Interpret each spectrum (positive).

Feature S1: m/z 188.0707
Very strong (>60%): 188.0705 [C11H10NO2+ precursor]. Strong (25-60%): 170.0600 [C11H8NO+ (H2O lost)]. Medium (5-25%): 74.0239 [C2H4NO2+ (C9H6 lost)]; 118.0651 [C8H8N+ (C3H2O2 lost)]; 146.0600 [C9H8NO+ (C2H2O lost)]; 160.0756 [C10H10NO+ (CO lost)]. Weak (<5%): 71.0858; 97.1011; 99.0803; 115.0542 [C9H7+ (C2H3NO2 lost)]; 115.1118; 128.1070; 142.0649 [C10H8N+ (CH2O2 lost)]; 142.1229; 144.0807 [C10H10N+ (CO2 lost)]; 171.0546.
-> Ion formula C11H10NO2+; adduct and structure open. Retention 1.6 min.

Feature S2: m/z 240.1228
Very strong (>60%): 180.1018 [C10H14NO2+ (C2H4O2 lost)]. Strong (25-60%): 240.1232 [C12H18NO4+ precursor]. Medium (5-25%): 81.0700 [C6H9+ (C6H9NO4 lost)]; 126.0550 [C6H8NO2+ (C6H10O2 lost)]; 152.1069 [C9H14NO+ (C3H4O3 lost)]. Weak (<5%): 95.0857; 109.0647 [C7H9O+ (C5H9NO3 lost)]; 124.1121; 212.1280 [C11H18NO3+ (CO lost)]; 222.1132.
-> Ion formula C12H18NO4+; adduct and structure open. Retention 1.6 min.

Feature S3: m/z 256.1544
Very strong (>60%): 196.1331 [C11H18NO2+ (C2H4O2 lost)]; 256.1544 [C13H22NO4+ precursor]. Medium (5-25%): 168.1020 [C9H14NO2+ (C4H8O2 lost)]; 196.0964 [C10H14NO3+ (C3H8O lost)]; 210.1130 [C11H16NO3+ (C2H6O lost)]; 228.1222 [C11H18NO4+ (C2H4 lost)]. Weak (<5%): 70.0654; 110.0964; 144.0446; 164.1071; 238.1441.
-> Ion formula C13H22NO4+; adduct and structure open. Retention 1.7 min.

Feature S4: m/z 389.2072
Very strong (>60%): 389.2076 [C21H29N2O5+ precursor]. Strong (25-60%): 176.0706 [C10H10NO2+]. Medium (5-25%): 86.0966 [C5H12N+]; 110.0965 [C7H12N+]; 214.1438 [C11H20NO3+ (C10H9NO2 lost)]; 353.1495; 371.1596. Weak (<5%): 72.0810 [C4H10N+]; 130.0656 [C9H8N+]; 148.0760; 159.1125; 160.0761 [C10H10NO+]; 189.1576; 277.9174; 283.1441 [C17H19N2O2+ (C4H10O3 lost)]; 285.1593 [C17H21N2O2+ (C4H8O3 lost)]; 311.1384 [C18H19N2O3+ (C3H10O2 lost)]; 327.1324; 339.1732; 357.1794; 371.1992.
-> C21H29N2O5+; most likely C21H28N2O5 as [M+H]+. No structure assigned. Likely class: Corynanthean-type alkaloids. Retention 1.7 min.
Structure candidates for C21H28N2O5 [M+H]+, most likely first: CCC1CN2CCc3c([nH]c4cc(O)c(O)cc34)C2CC1C(CO)C(=O)OC (26%); CCC1CN2CCc3c([nH]c4cc(O)cc(O)c34)C2CC1C(CO)C(=O)OC (in silico) (3%); CCC1CN2CCC3(C(O)=Nc4cccc(O)c43)C2CC1C(CO)C(=O)OC (in silico) (3%); something else (68%)

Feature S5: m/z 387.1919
Very strong (>60%): 387.1919 [C21H27N2O5+ precursor]. Strong (25-60%): 176.0707 [C10H10NO2+]. Medium (5-25%): 108.0808 [C7H10N+]; 160.0760 [C10H10NO+]; 212.1280 [C11H18NO3+ (C10H9NO2 lost)]. Weak (<5%): 104.0457; 110.0715; 112.0250; 148.0759 [C9H10NO+]; 150.0933; 217.0976 [C12H13N2O2+ (C9H14O3 lost)]; 254.1392 [C13H20NO4+ (C8H7NO lost)]; 270.7416; 281.1311; 283.1442 [C17H19N2O2+ (C4H8O3 lost)]; 322.2573; 337.1553 [C20H21N2O3+ (CH6O2 lost)]; 337.8552; 369.1806 [C21H25N2O4+ (H2O lost)].
-> C21H27N2O5+; most likely C21H26N2O5 as [M+H]+. No structure assigned. Retention 1.8 min.

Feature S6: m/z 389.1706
Very strong (>60%): 176.0706 [C10H10NO2+]. Strong (25-60%): 110.0965 [C7H12N+]; 353.1498 [C20H21N2O4+ (2 H2O lost)]; 371.1591 [C20H23N2O5+ (H2O lost)]; 389.1685 [C20H25N2O6+ precursor]. Medium (5-25%): 86.0965 [C5H12N+]; 148.0758 [C9H10NO+]; 214.1440 [C11H20NO3+ (C9H5NO3 lost)]; 283.1449 [C17H19N2O2+ (C3H6O4 lost)]; 285.1599 [C17H21N2O2+ (C3H4O4 lost)]; 311.1375 [C15H21NO6+•]; 371.1992. Weak (<5%): 72.0809 [C4H10N+]; 159.1131; 160.0760 [C10H10NO+]; 182.1176; 339.1685.
-> C20H25N2O6+; most likely C20H24N2O6 as [M+H]+. No structure assigned. Retention 1.8 min.

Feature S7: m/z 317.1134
Very strong (>60%): 211.0866 [C13H11N2O+ (C3H6O4 lost)]; 299.1031 [C16H15N2O4+ (H2O lost)]; 317.1130 [C16H17N2O5+ precursor]. Strong (25-60%): 239.0820 [C14H11N2O2+ (C2H6O3 lost)]. Medium (5-25%): 86.0965; 182.0837; 197.0707 [C12H9N2O+ (C4H8O4 lost)]; 209.0713 [C13H9N2O+ (C3H8O4 lost)]; 227.0813 [C13H11N2O2+ (C3H6O3 lost)]; 240.0898 [C14H12N2O2+•]; 241.0973 [C14H13N2O2+ (C2H4O3 lost)]; 253.0969 [C15H13N2O2+ (CH2O2 + H2O lost)]; 281.0917 [C16H13N2O3+ (2 H2O lost)]; 299.1380. Weak (<5%): 72.0811 [C4H10N+]; 108.0803; 129.1023; 226.0747; 235.0871; 263.0809.
-> C16H17N2O5+; most likely C16H16N2O5 as [M+H]+. No structure assigned. Retention 1.8 min.

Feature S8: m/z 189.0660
Very strong (>60%): 162.0550 [C9H8NO2+ (HCN lost)]. Strong (25-60%): 189.0652 [C10H9N2O2+ precursor]. Medium (5-25%): 147.0804; 161.0713 [C9H9N2O+ (CO lost)]; 161.0963; 171.0657. Weak (<5%): 105.0699 [C8H9+ (C2N2O2 lost)]; 119.0854; 133.1013; 143.0856; 147.1170; 171.1168; 172.0397.
-> C10H9N2O2+; most likely C10H8N2O2 as [M+H]+. No structure assigned. Retention 1.8 min.
Structure candidates for C10H8N2O2 [M+H]+, most likely first: 4-oxo-1H-quinoline-2-carboxamide, NC(=O)c1cc(=O)c2ccccc2[nH]1 (9%); 8-hydroxyquinoline-2-carboxamide, NC(=O)c1ccc2cccc(O)c2n1 (7%); something else (84%)

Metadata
Source given for the study: environmental samples
Acquired on: Q Exactive
Study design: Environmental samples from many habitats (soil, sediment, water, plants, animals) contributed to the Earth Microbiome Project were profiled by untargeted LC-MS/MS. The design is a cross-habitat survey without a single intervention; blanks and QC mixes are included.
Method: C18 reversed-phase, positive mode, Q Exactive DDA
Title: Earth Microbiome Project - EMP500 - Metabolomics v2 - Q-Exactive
